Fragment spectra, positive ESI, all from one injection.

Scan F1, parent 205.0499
strong (>30%): 205.0498 [C11H9O4+ precursor]
medium (5-30%): 121.0284 [C7H5O2+ (loss of C4H4O2)] 121.0648 [C8H9O+ (loss of C3O3)] 135.0440 [C8H7O2+ (loss of C3H2O2)] 149.0602 [C9H9O2+ (loss of C2O2)]
weak (<5%): 91.0543 [C7H7+ (loss of C4H2O4)] 173.8506
What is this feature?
C11H9O4+; most likely C11H8O4 as [M+H]+. No structure assigned. Eluted at 9.0 min.
Structure candidates for C11H8O4 [M+H]+, most likely first: 3-hydroxy-2-(4-hydroxyphenyl)pyran-4-one, O=c1ccoc(-c2ccc(O)cc2)c1O: 0.05 | 6-[(E)-2-(furan-2-yl)ethenyl]-4-hydroxypyran-2-one, O=c1cc(O)cc(C=Cc2ccco2)o1: 0.05 | none of these: 0.90

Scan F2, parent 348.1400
strong (>30%): 157.0860 [C8H13O3+ (loss of C5H9N3O5)]
medium (5-30%): 93.0702 [C7H9+] 95.0856 [C7H11+] 101.0600 [C5H9O2+] 103.0391 [C4H7O3+] 111.0805 [C7H11O+] 139.0754 [C8H11O2+] 143.0705 [C7H11O3+] 144.0812 [C10H10N+] 146.0966 [C10H12N+] 246.1504 274.1436
weak (<5%): 85.0285 [C4H5O2+] 230.0805
Annotation?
Level 4: C13H21N3O8 | [M+H]+. Eluted at 9.1 min.

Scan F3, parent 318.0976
strong (>30%): 258.0762 [C14H12NO4+ (loss of C2H4O2)]
medium (5-30%): 144.0808 [C10H10N+ (loss of C6H6O6)] 212.0707 [C13H10NO2+ (loss of C3H6O4)]
weak (<5%): 91.0544 121.0651 170.0601 188.0706 240.0656
Which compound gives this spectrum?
Level 4: C16H15NO6 | [M+H]+. Eluted at 9.1 min.

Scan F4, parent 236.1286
strong (>30%): 120.0809 [C8H10N+ (loss of C5H8O3)] 180.1021 [C10H14NO2+ (loss of C3H4O)]
medium (5-30%): 159.0655 176.1072 [C11H14NO+ (loss of C2H4O2)]
weak (<5%): 105.0701 121.0651 163.0754 204.1022 236.1282 [C13H18NO3+ precursor]
Which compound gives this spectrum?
C13H18NO3+; most likely C13H17NO3 as [M+H]+. No structure assigned. Eluted at 9.4 min.
Structure candidates for C13H17NO3 [M+H]+, most likely first: methyl (2S)-3-phenyl-2-(propanoylamino)propanoate, CCC(=O)NC(Cc1ccccc1)C(=O)OC: 0.10 | none of these: 0.90

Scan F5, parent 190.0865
strong (>30%): 130.0652 [C9H8N+ (loss of C2H4O2)]
medium (5-30%): 172.0759 [C11H10NO+ (loss of H2O)] 190.0862 [C11H12NO2+ precursor]
Which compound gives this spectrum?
C11H12NO2+; most likely C11H11NO2 as [M+H]+. No structure assigned. Eluted at 9.4 min.
Structure candidates for C11H11NO2 [M+H]+, most likely first: Indole-3-propionic acid, O=C(O)CCc1c[nH]c2ccccc12: 0.30 | 2-(1,2-dihydroquinolin-2-yl)acetic acid, O=C(O)CC1C=Cc2ccccc2N1: 0.03 | none of these: 0.67

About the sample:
Organism or sample type: Serratia plymuthica
Instrument: Q-Exactive
Preparation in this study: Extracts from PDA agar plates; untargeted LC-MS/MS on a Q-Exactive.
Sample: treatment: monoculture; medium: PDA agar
Data set: Fusarium - Serratia Interaction
Keywords: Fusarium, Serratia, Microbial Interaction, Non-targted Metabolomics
